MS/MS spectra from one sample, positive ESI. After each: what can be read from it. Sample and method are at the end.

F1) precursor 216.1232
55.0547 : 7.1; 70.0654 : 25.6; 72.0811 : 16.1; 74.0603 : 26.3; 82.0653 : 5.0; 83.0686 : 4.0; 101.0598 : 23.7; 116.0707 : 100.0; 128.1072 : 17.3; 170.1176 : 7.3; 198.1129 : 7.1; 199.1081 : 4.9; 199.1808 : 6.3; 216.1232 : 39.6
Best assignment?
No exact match. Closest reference: H-thr-pro-oh, CC(O)C(N)C(=O)N1CCCC1C(=O)O ([M+H]+ 217.1183), shifted by -0.9952 (+CH -N). 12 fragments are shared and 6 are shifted. Formula C10H17NO4, [M+H]+. The link is tentative. Observed at 20 s.
Peak assignments: 55.0547 C4H7+ (C6H11NO4 lost); 70.0654 C4H8N+ (C6H10O4 lost); 72.0811 C4H10N+ (C6H8O4 lost); 74.0603 C3H8NO+ (C7H10O3 lost); 82.0653 C5H8N+ (C5H10O4 lost); 101.0598 C5H9O2+ (C5H9NO2 lost); 116.0707 C5H10NO2+ (C5H8O2 lost); 128.1072 C7H14NO+ (C3H4O3 lost); 170.1176 C9H16NO2+ (CH2O2 lost); 198.1129 C10H16NO3+ (H2O lost); 216.1232 precursor

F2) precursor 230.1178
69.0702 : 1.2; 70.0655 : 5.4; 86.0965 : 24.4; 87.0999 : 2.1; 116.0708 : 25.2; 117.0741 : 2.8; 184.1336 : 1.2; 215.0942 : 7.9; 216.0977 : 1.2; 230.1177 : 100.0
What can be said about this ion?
Likely formula C14H15NO2 ([M+H]+, ion C14H16NO2+). Confidence 0.94. Observed at 50 s.
Candidates for C14H15NO2 [M+H]+, with the chance of each: 5-methoxy-2,3,4,10-tetrahydro-1H-acridin-9-one, COc1cccc2c(=O)c3c([nH]c12)CCCC3, p=11%; 6-methoxy-2,4-dimethyl-2,3-dihydrofuro[3,2-c]quinoline, COc1cccc2c3c(c(C)nc12)CC(C)O3, p=6%; other, p=83%
Peak assignments: 69.0702 C5H9+ (C9H7NO2 lost); 70.0655 C4H8N+ (C10H8O2 lost); 116.0708 C5H10NO2+ (C9H6 lost); 215.0942 C13H13NO2+•; 230.1177 precursor

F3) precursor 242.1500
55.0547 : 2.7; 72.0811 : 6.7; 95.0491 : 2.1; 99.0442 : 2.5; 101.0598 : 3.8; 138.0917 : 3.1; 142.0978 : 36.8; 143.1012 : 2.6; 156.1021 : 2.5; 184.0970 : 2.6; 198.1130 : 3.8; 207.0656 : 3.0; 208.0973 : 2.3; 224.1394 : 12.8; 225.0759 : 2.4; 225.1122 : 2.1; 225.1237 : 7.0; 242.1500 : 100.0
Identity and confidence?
Ion formula C11H20N3O3+; adduct and structure open. Confidence 0.94. Observed at 79 s.
Peak assignments: 55.0547 C4H7+ (C7H13N3O3 lost); 72.0811 C4H10N+ (C7H10N2O3 lost); 95.0491 C6H7O+ (C5H13N3O2 lost); 99.0442 C5H7O2+ (C6H13N3O lost); 101.0598 C5H9O2+ (C6H11N3O lost); 138.0917 C8H12NO+ (C3H8N2O2 lost); 142.0978 C6H12N3O+ (C5H8O2 lost); 156.1021 C8H14NO2+ (C3H6N2O lost); 184.0970 C9H14NO3+ (C2H6N2 lost); 198.1130 C10H16NO3+ (CH4N2 lost); 224.1394 C11H18N3O2+ (H2O lost); 225.1237 C11H17N2O3+ (NH3 lost); 242.1500 precursor

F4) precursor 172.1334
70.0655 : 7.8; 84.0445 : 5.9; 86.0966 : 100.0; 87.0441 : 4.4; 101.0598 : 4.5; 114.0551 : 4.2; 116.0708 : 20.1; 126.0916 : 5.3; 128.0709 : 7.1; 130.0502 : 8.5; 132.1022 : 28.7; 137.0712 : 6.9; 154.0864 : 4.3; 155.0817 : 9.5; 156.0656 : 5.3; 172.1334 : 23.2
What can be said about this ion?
Ion formula C9H18NO2+; adduct and structure open. Confidence 0.99. Observed at 22 s.
Peak assignments: 70.0655 C4H8N+ (C5H10O2 lost); 84.0445 C4H6NO+ (C5H12O lost); 86.0966 C5H12N+ (C4H6O2 lost); 87.0441 C4H7O2+ (C5H11N lost); 101.0598 C5H9O2+ (C4H9N lost); 114.0551 C5H8NO2+ (C4H10 lost); 116.0708 C5H10NO2+ (C4H8 lost); 126.0916 C7H12NO+ (C2H6O lost); 128.0709 C6H10NO2+ (C3H8 lost); 132.1022 C6H14NO2+ (C3H4 lost); 172.1334 precursor

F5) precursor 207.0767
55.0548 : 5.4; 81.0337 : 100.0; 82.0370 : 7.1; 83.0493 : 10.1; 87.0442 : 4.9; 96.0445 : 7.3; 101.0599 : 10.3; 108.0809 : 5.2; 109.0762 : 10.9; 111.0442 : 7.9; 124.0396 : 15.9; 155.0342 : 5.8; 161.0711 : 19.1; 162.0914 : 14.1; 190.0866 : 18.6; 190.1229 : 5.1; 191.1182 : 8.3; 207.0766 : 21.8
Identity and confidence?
Tentative composition C10H11N2O3+. Confidence 0.79. Observed at 29 s.
Peak assignments: 55.0548 C4H7+ (C6H4N2O3 lost); 81.0337 C5H5O+ (C5H6N2O2 lost); 83.0493 C5H7O+ (C5H4N2O2 lost); 87.0442 C4H7O2+ (C6H4N2O lost); 96.0445 C5H6NO+ (C5H5NO2 lost); 108.0809 C7H10N+ (C3HNO3 lost); 109.0762 C6H9N2+ (C4H2O3 lost); 111.0442 C6H7O2+ (C4H4N2O lost); 124.0396 C6H6NO2+ (C4H5NO lost); 161.0711 C9H9N2O+ (CH2O2 lost); 207.0766 precursor

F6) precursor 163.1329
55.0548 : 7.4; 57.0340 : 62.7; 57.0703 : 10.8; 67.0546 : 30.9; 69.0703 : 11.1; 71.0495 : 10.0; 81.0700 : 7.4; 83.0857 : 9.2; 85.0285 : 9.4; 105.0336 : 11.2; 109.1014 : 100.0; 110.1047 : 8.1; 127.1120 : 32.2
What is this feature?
Likely formula C8H18O3 ([M+H]+, ion C8H19O3+). Confidence 0.97. Observed at 78 s.
Peak assignments: 55.0548 C4H7+ (C4H12O3 lost); 57.0340 C3H5O+ (C5H14O2 lost); 57.0703 C4H9+ (C4H10O3 lost); 67.0546 C5H7+ (C3H12O3 lost); 69.0703 C5H9+ (C3H10O3 lost); 71.0495 C4H7O+ (C4H12O2 lost); 81.0700 C6H9+ (C2H10O3 lost); 83.0857 C6H11+ (C2H8O3 lost); 109.1014 C8H13+ (3 H2O lost); 127.1120 C8H15O+ (2 H2O lost)

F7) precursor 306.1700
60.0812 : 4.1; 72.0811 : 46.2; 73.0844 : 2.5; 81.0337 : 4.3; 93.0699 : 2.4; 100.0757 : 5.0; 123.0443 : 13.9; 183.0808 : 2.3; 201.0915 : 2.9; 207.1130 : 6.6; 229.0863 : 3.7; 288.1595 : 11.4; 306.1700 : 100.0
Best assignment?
Tentative composition C17H24NO4+. Confidence 0.87. Observed at 57 s.
Peak assignments: 60.0812 C3H10N+; 72.0811 C4H10N+; 81.0337 C5H5O+; 93.0699 C7H9+; 100.0757 C5H10NO+; 123.0443 C7H7O2+ (C10H17NO2 lost); 201.0915 C13H13O2+ (C4H11NO2 lost); 229.0863 C14H13O3+ (C3H11NO lost); 288.1595 C17H22NO3+ (H2O lost); 306.1700 precursor

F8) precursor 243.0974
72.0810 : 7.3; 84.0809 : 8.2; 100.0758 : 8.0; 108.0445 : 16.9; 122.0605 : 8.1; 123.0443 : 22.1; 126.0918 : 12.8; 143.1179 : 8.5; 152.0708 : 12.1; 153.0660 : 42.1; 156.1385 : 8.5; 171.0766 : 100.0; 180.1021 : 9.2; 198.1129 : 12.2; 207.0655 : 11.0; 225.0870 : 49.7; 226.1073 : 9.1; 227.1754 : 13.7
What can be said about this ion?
Ion formula C10H15N2O5+; adduct and structure open. Confidence 0.99. Observed at 56 s.
Peak assignments: 72.0810 C4H10N+ (C6H5NO5 lost); 84.0809 C5H10N+ (C5H5NO5 lost); 100.0758 C5H10NO+ (C5H5NO4 lost); 108.0445 C6H6NO+ (C4H9NO4 lost); 122.0605 C7H8NO+ (C3H7NO4 lost); 123.0443 C7H7O2+ (C3H8N2O3 lost); 126.0918 C7H12NO+ (C3H3NO4 lost); 143.1179 C7H15N2O+ (C3O4 lost); 152.0708 C8H10NO2+ (C2H5NO3 lost); 153.0660 C7H9N2O2+ (C3H6O3 lost); 171.0766 C7H11N2O3+ (C3H4O2 lost); 225.0870 C10H13N2O4+ (H2O lost)

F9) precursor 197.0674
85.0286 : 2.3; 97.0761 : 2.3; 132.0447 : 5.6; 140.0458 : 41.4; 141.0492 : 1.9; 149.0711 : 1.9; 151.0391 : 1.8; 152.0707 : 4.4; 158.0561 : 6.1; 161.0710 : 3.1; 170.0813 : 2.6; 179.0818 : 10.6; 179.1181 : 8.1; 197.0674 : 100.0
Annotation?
Likely formula C7H8N4O3 ([M+H]+, ion C7H9N4O3+). Confidence 0.93. Observed at 56 s.
Candidates for C7H8N4O3 [M+H]+, with the chance of each: 1,7-dimethyluric acid, Cn1c(=O)[nH]c2[nH]c(=O)n(C)c2c1=O, p=35%; 1,9-dimethyluric acid, Cn1c(=O)[nH]c2c([nH]c(=O)n2C)c1=O, p=4%; 1,3-dimethyluric acid, Cn1c(=O)c2[nH]c(=O)[nH]c2n(C)c1=O, p=4%; other, p=57%
Peak assignments: 85.0286 C4H5O2+ (C3H4N4O lost); 97.0761 C5H9N2+ (C2N2O3 lost); 140.0458 C5H6N3O2+ (C2H3NO lost); 158.0561 C5H8N3O3+ (C2HN lost); 197.0674 precursor

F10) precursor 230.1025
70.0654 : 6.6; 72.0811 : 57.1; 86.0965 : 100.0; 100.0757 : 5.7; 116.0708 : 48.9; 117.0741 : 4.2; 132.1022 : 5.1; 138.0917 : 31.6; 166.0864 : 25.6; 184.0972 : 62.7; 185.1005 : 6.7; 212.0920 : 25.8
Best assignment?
Ion formula C10H16NO5+; adduct and structure open. Class: Carboxylic acids and derivatives. Confidence 1.00. Observed at 57 s.
Peak assignments: 70.0654 C4H8N+ (C6H8O5 lost); 72.0811 C4H10N+ (C6H6O5 lost); 86.0965 C5H12N+ (C5H4O5 lost); 100.0757 C5H10NO+ (C5H6O4 lost); 116.0708 C5H10NO2+ (C5H6O3 lost); 132.1022 C6H14NO2+ (C4H2O3 lost); 138.0917 C8H12NO+ (C2H4O4 lost); 166.0864 C9H12NO2+ (CH2O2 + H2O lost); 184.0972 C9H14NO3+ (CH2O2 lost); 212.0920 C10H14NO4+ (H2O lost)

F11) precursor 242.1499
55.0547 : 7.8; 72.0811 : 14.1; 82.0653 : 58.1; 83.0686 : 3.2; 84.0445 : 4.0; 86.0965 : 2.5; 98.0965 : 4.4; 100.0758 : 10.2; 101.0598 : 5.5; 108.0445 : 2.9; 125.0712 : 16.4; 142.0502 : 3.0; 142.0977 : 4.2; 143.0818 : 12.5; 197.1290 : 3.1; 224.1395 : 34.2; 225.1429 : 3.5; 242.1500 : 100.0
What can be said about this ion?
Ion formula C11H20N3O3+; adduct and structure open. Confidence 0.93. Observed at 42 s.
Peak assignments: 55.0547 C4H7+ (C7H13N3O3 lost); 72.0811 C4H10N+ (C7H10N2O3 lost); 82.0653 C5H8N+ (C6H12N2O3 lost); 84.0445 C4H6NO+ (C7H14N2O2 lost); 86.0965 C5H12N+ (C6H8N2O3 lost); 98.0965 C6H12N+ (C5H8N2O3 lost); 100.0758 C5H10NO+ (C6H10N2O2 lost); 101.0598 C5H9O2+ (C6H11N3O lost); 108.0445 C6H6NO+ (C5H14N2O2 lost); 125.0712 C6H9N2O+ (C5H11NO2 lost); 142.0502 C6H8NO3+ (C5H12N2 lost); 142.0977 C6H12N3O+ (C5H8O2 lost); 143.0818 C6H11N2O2+ (C5H9NO lost); 197.1290 C10H17N2O2+ (CH3NO lost); 224.1395 C11H18N3O2+ (H2O lost); 242.1500 precursor

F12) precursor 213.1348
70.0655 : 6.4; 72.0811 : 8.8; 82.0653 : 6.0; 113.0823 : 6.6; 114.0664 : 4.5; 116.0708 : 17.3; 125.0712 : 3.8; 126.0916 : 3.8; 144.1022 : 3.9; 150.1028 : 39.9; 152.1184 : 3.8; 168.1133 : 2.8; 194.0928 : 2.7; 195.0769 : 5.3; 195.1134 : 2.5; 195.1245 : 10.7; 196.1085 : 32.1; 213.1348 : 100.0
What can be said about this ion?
Likely formula C9H16N4O2 ([M+H]+, ion C9H17N4O2+). Confidence 0.84. Observed at 26 s.
Peak assignments: 70.0655 C4H8N+ (C5H9N3O2 lost); 72.0811 C4H10N+ (C5H7N3O2 lost); 82.0653 C5H8N+ (C4H9N3O2 lost); 113.0823 C4H9N4+ (C5H8O2 lost); 114.0664 C4H8N3O+ (C5H9NO lost); 116.0708 C5H10NO2+ (C4H7N3 lost); 125.0712 C6H9N2O+ (C3H8N2O lost); 126.0916 C7H12NO+ (C2H5N3O lost); 144.1022 C7H14NO2+ (C2H3N3 lost); 150.1028 C8H12N3+ (CH5NO2 lost); 152.1184 C8H14N3+ (CH3NO2 lost); 168.1133 C8H14N3O+ (CH3NO lost); 195.1245 C9H15N4O+ (H2O lost); 196.1085 C9H14N3O2+ (NH3 lost); 213.1348 precursor

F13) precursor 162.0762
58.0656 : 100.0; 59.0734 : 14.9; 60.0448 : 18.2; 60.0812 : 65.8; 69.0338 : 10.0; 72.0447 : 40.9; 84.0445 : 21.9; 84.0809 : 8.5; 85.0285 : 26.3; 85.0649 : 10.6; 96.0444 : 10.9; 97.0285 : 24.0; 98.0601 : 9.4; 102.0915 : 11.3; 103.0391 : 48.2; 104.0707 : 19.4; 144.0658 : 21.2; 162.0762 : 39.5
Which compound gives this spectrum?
Ion formula C6H12NO4+; adduct and structure open. Confidence 1.00. Observed at 14 s.
Candidates for C6H13NO5 [M+H-H2O]+, with the chance of each: 2-amino-6-(hydroxymethyl)oxane-3,4,5-triol, NC1OC(CO)C(O)C(O)C1O, p=8%; 3-amino-3-deoxy-glucopyranose, NC1C(O)C(O)OC(CO)C1O, p=5%; other, p=87%
Peak assignments: 58.0656 C3H8N+ (C3H4O4 lost); 60.0448 C2H6NO+ (C4H6O3 lost); 60.0812 C3H10N+ (C3H2O4 lost); 69.0338 C4H5O+ (C2H7NO3 lost); 72.0447 C3H6NO+ (C3H6O3 lost); 84.0445 C4H6NO+ (C2H6O3 lost); 84.0809 C5H10N+ (CH2O4 lost); 85.0285 C4H5O2+ (C2H7NO2 lost); 85.0649 C5H9O+ (CH3NO3 lost); 96.0444 C5H6NO+ (CH6O3 lost); 97.0285 C5H5O2+ (CH7NO2 lost); 98.0601 C5H8NO+ (CH2O2 + H2O lost); 103.0391 C4H7O3+ (C2H5NO lost); 104.0707 C4H10NO2+ (C2H2O2 lost); 144.0658 C6H10NO3+ (H2O lost); 162.0762 precursor

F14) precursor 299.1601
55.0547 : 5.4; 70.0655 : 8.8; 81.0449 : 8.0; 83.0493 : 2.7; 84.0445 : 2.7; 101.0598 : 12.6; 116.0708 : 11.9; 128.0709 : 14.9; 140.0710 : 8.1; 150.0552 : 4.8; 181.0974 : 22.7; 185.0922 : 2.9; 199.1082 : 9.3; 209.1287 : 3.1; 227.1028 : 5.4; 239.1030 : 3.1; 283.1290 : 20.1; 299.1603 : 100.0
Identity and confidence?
Tentative composition C14H23N2O5+. Another ion of the same compound would help confirm this. Confidence 0.82. Observed at 31 s.
Peak assignments: 55.0547 C4H7+; 70.0655 C4H8N+; 81.0449 C4H5N2+; 84.0445 C4H6NO+; 101.0598 C5H9O2+ (C9H14N2O3 lost); 116.0708 C5H10NO2+ (C9H13NO3 lost); 128.0709 C6H10NO2+ (C8H13NO3 lost); 140.0710 C7H10NO2+ (C7H13NO3 lost); 150.0552 C8H8NO2+ (C6H15NO3 lost); 181.0974 C9H13N2O2+ (C5H10O3 lost); 185.0922 C8H13N2O3+ (C6H10O2 lost); 199.1082 C9H15N2O3+ (C5H8O2 lost); 209.1287 C11H17N2O2+ (C3H6O3 lost); 227.1028 C10H15N2O4+ (C4H8O lost); 239.1030 C11H15N2O4+ (C3H8O lost); 283.1290 C13H19N2O5+ (CH4 lost); 299.1603 precursor

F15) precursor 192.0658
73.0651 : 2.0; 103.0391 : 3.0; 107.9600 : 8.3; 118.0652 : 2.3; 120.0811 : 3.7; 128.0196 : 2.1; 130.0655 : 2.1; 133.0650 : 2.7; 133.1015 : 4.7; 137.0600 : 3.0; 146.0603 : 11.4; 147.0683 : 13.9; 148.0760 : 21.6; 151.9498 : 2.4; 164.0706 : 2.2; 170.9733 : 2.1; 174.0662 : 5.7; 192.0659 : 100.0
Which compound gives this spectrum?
Ion formula C10H10NO3+; adduct and structure open. Possibly formed in the source. Confidence 0.96. Observed at 64 s.
Peak assignments: 103.0391 C4H7O3+ (C6H3N lost); 118.0652 C8H8N+ (C2H2O3 lost); 120.0811 C8H10N+ (C2O3 lost); 130.0655 C9H8N+ (CH2O3 lost); 133.0650 C9H9O+ (CHNO2 lost); 137.0600 C8H9O2+ (C2HNO lost); 146.0603 C9H8NO+ (CH2O2 lost); 147.0683 C9H9NO+•; 148.0760 C9H10NO+ (CO2 lost); 164.0706 C9H10NO2+ (CO lost); 192.0659 precursor

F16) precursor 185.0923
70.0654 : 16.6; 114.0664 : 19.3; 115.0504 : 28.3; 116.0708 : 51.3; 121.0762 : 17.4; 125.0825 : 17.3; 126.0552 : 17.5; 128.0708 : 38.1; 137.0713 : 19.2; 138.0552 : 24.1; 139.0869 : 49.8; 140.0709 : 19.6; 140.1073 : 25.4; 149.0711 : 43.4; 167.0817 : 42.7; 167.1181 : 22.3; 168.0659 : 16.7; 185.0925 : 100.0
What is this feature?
Ion formula C8H13N2O3+; adduct and structure open. Class: Carboxylic acids and derivatives. Confidence 1.00. Observed at 22 s.
Peak assignments: 70.0654 C4H8N+ (C4H5NO3 lost); 115.0504 C4H7N2O2+ (C4H6O lost); 116.0708 C5H10NO2+ (C3H3NO lost); 121.0762 C7H9N2+ (CH2O2 + H2O lost); 126.0552 C6H8NO2+ (C2H5NO lost); 128.0708 C6H10NO2+ (C2H3NO lost); 137.0713 C7H9N2O+ (CH4O2 lost); 138.0552 C7H8NO2+ (CH5NO lost); 139.0869 C7H11N2O+ (CH2O2 lost); 140.0709 C7H10NO2+ (CH3NO lost); 149.0711 C8H9N2O+ (2 H2O lost); 167.0817 C8H11N2O2+ (H2O lost); 168.0659 C8H10NO3+ (NH3 lost); 185.0925 precursor

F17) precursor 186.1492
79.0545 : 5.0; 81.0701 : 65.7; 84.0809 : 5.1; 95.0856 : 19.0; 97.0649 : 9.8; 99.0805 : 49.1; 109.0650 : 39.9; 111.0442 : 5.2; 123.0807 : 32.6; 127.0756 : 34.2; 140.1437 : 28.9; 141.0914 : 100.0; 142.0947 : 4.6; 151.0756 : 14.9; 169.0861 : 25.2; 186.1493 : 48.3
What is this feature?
Likely formula C10H19NO2 ([M+H]+, ion C10H20NO2+). Confidence 0.97. Observed at 54 s.
Peak assignments: 79.0545 C6H7+ (C4H13NO2 lost); 81.0701 C6H9+ (C4H11NO2 lost); 84.0809 C5H10N+ (C5H10O2 lost); 95.0856 C7H11+ (C3H9NO2 lost); 97.0649 C6H9O+ (C4H11NO lost); 99.0805 C6H11O+ (C4H9NO lost); 109.0650 C7H9O+ (C3H11NO lost); 123.0807 C8H11O+ (C2H9NO lost); 127.0756 C7H11O2+ (C3H9N lost); 140.1437 C9H18N+ (CH2O2 lost); 141.0914 C8H13O2+ (C2H7N lost); 186.1493 precursor

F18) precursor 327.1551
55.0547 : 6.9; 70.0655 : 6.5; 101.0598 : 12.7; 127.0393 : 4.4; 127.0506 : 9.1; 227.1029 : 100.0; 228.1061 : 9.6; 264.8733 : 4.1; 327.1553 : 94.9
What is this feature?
Tentative composition C15H23N2O6+. Confidence 0.73. Observed at 49 s.
Peak assignments: 55.0547 C4H7+; 70.0655 C4H8N+; 101.0598 C5H9O2+; 127.0393 C6H7O3+; 127.0506 C5H7N2O2+; 227.1029 C10H15N2O4+ (C5H8O2 lost); 327.1553 precursor

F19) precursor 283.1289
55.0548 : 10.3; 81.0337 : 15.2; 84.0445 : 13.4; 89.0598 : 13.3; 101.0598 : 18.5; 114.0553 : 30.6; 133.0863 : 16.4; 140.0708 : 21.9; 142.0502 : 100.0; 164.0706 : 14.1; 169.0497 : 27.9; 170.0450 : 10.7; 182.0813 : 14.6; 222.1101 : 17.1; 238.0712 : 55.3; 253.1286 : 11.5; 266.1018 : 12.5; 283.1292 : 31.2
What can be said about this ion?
Ion formula C13H19N2O5+; adduct and structure open. Confidence 0.93. Observed at 68 s.
Peak assignments: 55.0548 C4H7+; 81.0337 C5H5O+; 84.0445 C4H6NO+ (C9H13NO4 lost); 89.0598 C4H9O2+ (C9H10N2O3 lost); 101.0598 C5H9O2+ (C8H10N2O3 lost); 114.0553 C5H8NO2+ (C8H11NO3 lost); 133.0863 C6H13O3+ (C7H6N2O2 lost); 140.0708 C7H10NO2+ (C6H9NO3 lost); 142.0502 C6H8NO3+ (C7H11NO2 lost); 164.0706 C9H10NO2+ (C4H9NO3 lost); 169.0497 C8H9O4+ (C5H10N2O lost); 170.0450 C7H8NO4+ (C6H11NO lost); 182.0813 C9H12NO3+ (C4H7NO2 lost); 238.0712 C11H12NO5+ (C2H7N lost); 266.1018 C13H16NO5+ (NH3 lost); 283.1292 precursor

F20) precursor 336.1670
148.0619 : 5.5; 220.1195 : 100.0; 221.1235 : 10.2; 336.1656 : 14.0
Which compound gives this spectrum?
Likely formula C15H21N5O4 ([M+H]+, ion C15H22N5O4+). Confidence 0.93. Observed at 25 s.
Peak assignments: 148.0619 C6H6N5+ (C9H16O4 lost); 220.1195 C10H14N5O+ (C5H8O3 lost); 336.1656 precursor

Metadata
Source: Homo sapiens
Acquired on: Q Exactive
Study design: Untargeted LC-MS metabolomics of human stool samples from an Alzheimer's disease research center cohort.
This injection: material: stool
Project: U19 Stanford ADRC Samples
Tags: metabolomics, stool samples
